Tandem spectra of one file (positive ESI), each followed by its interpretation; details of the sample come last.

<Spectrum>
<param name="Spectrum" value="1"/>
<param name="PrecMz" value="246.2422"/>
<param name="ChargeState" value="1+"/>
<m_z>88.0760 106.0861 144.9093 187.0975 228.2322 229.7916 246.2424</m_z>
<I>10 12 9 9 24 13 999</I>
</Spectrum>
The ion is C14H32NO2+. Class: Fatty Acyls. Elutes at 2.5 min. CE 25.
Fragment ions: 228.2322 = C14H30NO+ (loss of H2O); 246.2424 = C14H32NO2+ precursor

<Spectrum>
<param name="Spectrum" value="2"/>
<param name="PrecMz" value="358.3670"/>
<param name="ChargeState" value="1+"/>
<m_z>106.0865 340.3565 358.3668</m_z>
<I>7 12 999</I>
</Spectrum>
The ion is C22H48NO2+. Elutes at 2.6 min. CE 25.
Fragment ions: 340.3565 = C22H46NO+ (loss of H2O); 358.3668 = C22H48NO2+ precursor

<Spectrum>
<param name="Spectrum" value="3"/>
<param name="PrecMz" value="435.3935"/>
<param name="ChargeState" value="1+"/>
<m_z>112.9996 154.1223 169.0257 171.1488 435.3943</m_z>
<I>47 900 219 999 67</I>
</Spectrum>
The ion is C27H51N2O2+. Elutes at 2.6 min. CE 25.
Fragment ions: 154.1223 = C9H16NO+; 171.1488 = C9H19N2O+; 435.3943 = C27H51N2O2+ precursor

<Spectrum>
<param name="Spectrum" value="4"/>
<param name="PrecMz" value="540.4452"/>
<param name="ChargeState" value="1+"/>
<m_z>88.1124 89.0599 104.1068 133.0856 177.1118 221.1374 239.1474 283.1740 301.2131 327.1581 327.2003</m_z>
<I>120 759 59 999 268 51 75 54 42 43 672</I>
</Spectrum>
C28H62NO8+; most likely C28H58O8 as [M+NH4]+. No structure assigned. Class: Organooxygen compounds. Elutes at 2.6 min. CE 25.
Ranked candidates for C28H58O8 [M+NH4]+: CCCCCCCCCCCCCCOCCOCCOCCOCCOCCOCCOCCO, p=53%; other, p=47%

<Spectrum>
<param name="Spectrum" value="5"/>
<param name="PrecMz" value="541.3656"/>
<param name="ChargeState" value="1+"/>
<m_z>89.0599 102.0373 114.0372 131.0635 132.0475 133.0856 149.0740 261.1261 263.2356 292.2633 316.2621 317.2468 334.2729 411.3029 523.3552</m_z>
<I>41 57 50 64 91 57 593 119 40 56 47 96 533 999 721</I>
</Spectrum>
C29H53N2O5S+; most likely C29H52N2O5S as [M+H]+. No structure assigned. Class: Fatty Acyls. Elutes at 2.8 min. CE 25.
Fragment ions: 102.0373 = C4H8NS+; 114.0372 = C5H8NS+; 131.0635 = C5H11N2S+; 132.0475 = C5H10NOS+; 149.0740 = C5H13N2OS+; 261.1261 = C11H21N2O3S+; 292.2633 = C19H34NO+; 317.2468 = C21H33O2+; 523.3552 = C29H51N2O4S+ (loss of H2O)
Ranked candidates for C29H52N2O5S [M+H]+: CCCCCC=CCC=CCCCCCCCC(=O)SCCNC(=O)CCNC(=O)C(O)C(C)(C)CO (in silico), p=20%; other, p=80%

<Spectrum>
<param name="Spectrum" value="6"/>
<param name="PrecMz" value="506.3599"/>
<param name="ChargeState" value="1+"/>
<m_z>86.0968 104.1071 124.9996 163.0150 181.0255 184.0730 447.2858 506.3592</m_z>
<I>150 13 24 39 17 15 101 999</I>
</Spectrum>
The ion is C26H53NO6P+. Class: Glycerophospholipids. Elutes at 2.8 min. CE 25.
Fragment ions: 86.0968 = C5H12N+; 104.1071 = C5H14NO+; 124.9996 = C2H6O4P+; 163.0150 = C5H8O4P+; 181.0255 = C5H10O5P+; 184.0730 = C5H15NO4P+; 447.2858 = C23H44O6P+ (loss of C3H9N); 506.3592 = C26H53NO6P+ precursor

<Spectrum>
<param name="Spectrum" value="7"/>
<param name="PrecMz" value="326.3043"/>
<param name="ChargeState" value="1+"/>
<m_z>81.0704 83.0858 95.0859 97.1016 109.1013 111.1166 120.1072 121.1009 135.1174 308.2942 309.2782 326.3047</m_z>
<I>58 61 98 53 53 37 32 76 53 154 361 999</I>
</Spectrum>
The ion is C20H40NO2+. Class: Organonitrogen compounds. Elutes at 2.8 min. CE 25.
Fragment ions: 81.0704 = C6H9+; 83.0858 = C6H11+; 95.0859 = C7H11+; 97.1016 = C7H13+; 109.1013 = C8H13+; 111.1166 = C8H15+; 121.1009 = C9H13+; 135.1174 = C10H15+; 308.2942 = C20H38NO+ (loss of H2O); 309.2782 = C20H37O2+ (loss of NH3); 326.3047 = C20H40NO2+ precursor

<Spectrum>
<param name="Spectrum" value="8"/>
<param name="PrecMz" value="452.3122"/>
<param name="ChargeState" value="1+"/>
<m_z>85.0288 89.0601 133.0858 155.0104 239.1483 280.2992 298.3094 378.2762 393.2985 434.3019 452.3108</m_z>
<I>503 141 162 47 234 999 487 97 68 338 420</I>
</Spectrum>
Lipid LPE O-17:1 (C22H46NO6P, [M+H]+); chains and positions are not fixed. Elutes at 2.8 min. CE 25.
Fragment ions: 85.0288 = C4H5O2+; 155.0104 = C3H8O5P+; 280.2992 = C19H38N+; 378.2762 = C19H41NO4P+ (loss of C3H6O2); 434.3019 = C22H45NO5P+ (loss of H2O); 452.3108 = C22H47NO6P+ precursor

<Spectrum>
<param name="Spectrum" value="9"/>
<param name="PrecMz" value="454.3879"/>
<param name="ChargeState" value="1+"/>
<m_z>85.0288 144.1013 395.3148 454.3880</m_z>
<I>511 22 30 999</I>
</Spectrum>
Fragments are those of a acylcarnitine. Mass fits CAR 20:1, C27H51NO4, as [M+H]+. Elutes at 2.8 min. CE 25.
Fragment ions: 85.0288 = C4H5O2+; 144.1013 = C7H14NO2+; 395.3148 = C24H43O4+ (loss of C3H9N); 454.3880 = C27H52NO4+ precursor

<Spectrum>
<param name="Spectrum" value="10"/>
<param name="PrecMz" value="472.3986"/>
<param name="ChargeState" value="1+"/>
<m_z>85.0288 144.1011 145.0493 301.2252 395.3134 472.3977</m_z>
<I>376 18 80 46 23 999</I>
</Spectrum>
Fragments are those of a acylcarnitine. Mass fits CAR 20:0;O, C27H53NO5, as [M+H]+. Elutes at 2.9 min. CE 25.
Fragment ions: 85.0288 = C4H5O2+; 145.0493 = C6H9O4+; 472.3977 = C27H54NO5+ precursor

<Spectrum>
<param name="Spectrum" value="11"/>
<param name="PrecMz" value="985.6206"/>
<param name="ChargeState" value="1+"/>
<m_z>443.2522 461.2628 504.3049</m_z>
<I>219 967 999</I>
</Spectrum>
The ion is C46H96N2NaO14P2+. Class: Glycerophospholipids. Elutes at 2.9 min. CE 25.

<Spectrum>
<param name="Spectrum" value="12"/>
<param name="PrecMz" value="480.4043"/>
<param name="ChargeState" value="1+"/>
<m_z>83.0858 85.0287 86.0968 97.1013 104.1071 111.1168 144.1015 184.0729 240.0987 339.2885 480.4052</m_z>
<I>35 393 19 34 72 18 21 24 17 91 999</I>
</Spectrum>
The ion is C29H54NO4+. Class: Fatty Acyls. Elutes at 2.9 min. CE 25.
Fragment ions: 83.0858 = C6H11+; 85.0287 = C4H5O2+; 86.0968 = C5H12N+; 97.1013 = C7H13+; 104.1071 = C5H14NO+; 111.1168 = C8H15+; 144.1015 = C7H14NO2+; 339.2885 = C21H39O3+; 480.4052 = C29H54NO4+ precursor

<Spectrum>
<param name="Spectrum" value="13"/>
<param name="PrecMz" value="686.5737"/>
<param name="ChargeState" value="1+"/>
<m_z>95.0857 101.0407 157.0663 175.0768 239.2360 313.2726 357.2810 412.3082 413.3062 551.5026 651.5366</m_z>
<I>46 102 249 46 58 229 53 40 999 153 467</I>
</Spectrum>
Fragments are those of a diacylglycerol. Mass fits DG 16:0_24:6, C43H72O5, as [M+NH4]+. Elutes at 3.1 min. CE 25.
Fragment ions: 95.0857 = C7H11+; 357.2810 = C24H37O2+; 412.3082 = C23H42NO5+; 413.3062 = C27H41O3+; 551.5026 = C35H67O4+; 651.5366 = C43H71O4+ (loss of H2O + NH3)

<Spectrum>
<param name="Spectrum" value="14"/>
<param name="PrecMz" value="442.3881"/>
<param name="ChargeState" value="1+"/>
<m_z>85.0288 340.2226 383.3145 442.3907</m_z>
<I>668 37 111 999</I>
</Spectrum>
Lipid: CAR 19:0 (C26H51NO4, [M+H]+). Elutes at 3.1 min. CE 25.
Fragment ions: 85.0288 = C4H5O2+; 383.3145 = C23H43O4+ (loss of C3H9N); 442.3907 = C26H52NO4+ precursor

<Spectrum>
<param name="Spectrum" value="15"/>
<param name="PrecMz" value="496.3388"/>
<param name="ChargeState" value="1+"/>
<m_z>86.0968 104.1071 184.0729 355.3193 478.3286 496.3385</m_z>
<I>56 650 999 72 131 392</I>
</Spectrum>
The ion is C24H51NO7P+. Class: Glycerophospholipids. Elutes at 3.3 min. CE 25.
Fragment ions: 86.0968 = C5H12N+; 104.1071 = C5H14NO+; 184.0729 = C5H15NO4P+; 478.3286 = C24H49NO6P+ (loss of H2O); 496.3385 = C24H51NO7P+ precursor

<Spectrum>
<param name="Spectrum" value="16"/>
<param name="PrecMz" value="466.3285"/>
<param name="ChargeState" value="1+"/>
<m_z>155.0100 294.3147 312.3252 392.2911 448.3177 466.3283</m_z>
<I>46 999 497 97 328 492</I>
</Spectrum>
The ion is C23H49NO6P+. Class: Glycerophospholipids. Elutes at 3.4 min. CE 25.
Fragment ions: 155.0100 = C3H8O5P+; 294.3147 = C20H40N+; 448.3177 = C23H47NO5P+ (loss of H2O); 466.3283 = C23H49NO6P+ precursor

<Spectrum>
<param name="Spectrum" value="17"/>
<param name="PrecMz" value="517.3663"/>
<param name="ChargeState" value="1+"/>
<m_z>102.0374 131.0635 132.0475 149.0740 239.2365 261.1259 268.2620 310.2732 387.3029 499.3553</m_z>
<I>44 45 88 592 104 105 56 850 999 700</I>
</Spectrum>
C27H53N2O5S+; most likely C27H52N2O5S as [M+H]+. No structure assigned. Class: Fatty Acyls. Elutes at 3.5 min. CE 25.
Fragment ions: 102.0374 = C4H8NS+; 131.0635 = C5H11N2S+; 132.0475 = C5H10NOS+; 149.0740 = C5H13N2OS+; 239.2365 = C16H31O+; 310.2732 = C19H36NO2+; 499.3553 = C27H51N2O4S+ (loss of H2O)
Ranked candidates for C27H52N2O5S [M+H]+: CCCCCCCCCCCCCCCC(=O)SCCNC(=O)CCNC(=O)C(O)C(C)(C)CO (in silico), p=17%; other, p=83%

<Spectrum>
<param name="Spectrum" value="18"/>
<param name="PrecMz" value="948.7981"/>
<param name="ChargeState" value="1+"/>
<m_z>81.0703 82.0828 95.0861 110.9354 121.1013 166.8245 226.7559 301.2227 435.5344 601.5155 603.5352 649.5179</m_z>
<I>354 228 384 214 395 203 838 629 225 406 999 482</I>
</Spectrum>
Lipid: TG 58:8 (C61H102O6, [M+NH4]+). Elutes at 3.6 min. CE 25.
Fragment ions: 81.0703 = C6H9+; 95.0861 = C7H11+; 121.1013 = C9H13+; 603.5352 = C39H71O4+; 649.5179 = C43H69O4+

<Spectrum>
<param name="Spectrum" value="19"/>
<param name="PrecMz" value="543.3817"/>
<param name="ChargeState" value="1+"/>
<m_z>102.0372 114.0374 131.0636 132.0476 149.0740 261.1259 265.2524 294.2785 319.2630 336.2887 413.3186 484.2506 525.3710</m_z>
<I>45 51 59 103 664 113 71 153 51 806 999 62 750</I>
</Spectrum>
C29H55N2O5S+; most likely C29H54N2O5S as [M+H]+. No structure assigned. Class: Fatty Acyls. Elutes at 3.6 min. CE 25.
Fragment ions: 102.0372 = C4H8NS+; 114.0374 = C5H8NS+; 131.0636 = C5H11N2S+; 132.0476 = C5H10NOS+; 149.0740 = C5H13N2OS+; 265.2524 = C18H33O+; 294.2785 = C19H36NO+; 319.2630 = C21H35O2+; 525.3710 = C29H53N2O4S+ (loss of H2O)
Ranked candidates for C29H54N2O5S [M+H]+: CCCCCCCCC=CCCCCCCCC(=O)SCCNC(=O)CCNC(=O)C(O)C(C)(C)CO (in silico), p=17%; other, p=83%

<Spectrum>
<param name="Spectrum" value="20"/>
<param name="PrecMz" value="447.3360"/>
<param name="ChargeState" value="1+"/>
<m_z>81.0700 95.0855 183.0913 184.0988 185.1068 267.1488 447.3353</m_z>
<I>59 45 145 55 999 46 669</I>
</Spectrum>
C30H43N2O+; most likely C30H42N2O as [M+H]+. No structure assigned. Class: Benzene and substituted derivatives. Elutes at 3.6 min. CE 25.
Fragment ions: 81.0700 = C6H9+; 95.0855 = C7H11+; 183.0913 = C12H11N2+; 185.1068 = C12H13N2+; 267.1488 = C17H19N2O+; 447.3353 = C30H43N2O+ precursor

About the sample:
Species: Mus musculus
Acquired on: Thermo Q Exactive Plus Orbitrap
Study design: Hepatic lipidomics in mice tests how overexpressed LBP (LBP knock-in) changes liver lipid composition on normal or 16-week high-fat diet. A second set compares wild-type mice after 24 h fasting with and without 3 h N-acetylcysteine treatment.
Sample metadata: method: positive mode, reversed phase C18; material: liver; genotype: wild type; time: 3 h NAC; treatment: 24 h fasting then N-acetylcysteine
Project: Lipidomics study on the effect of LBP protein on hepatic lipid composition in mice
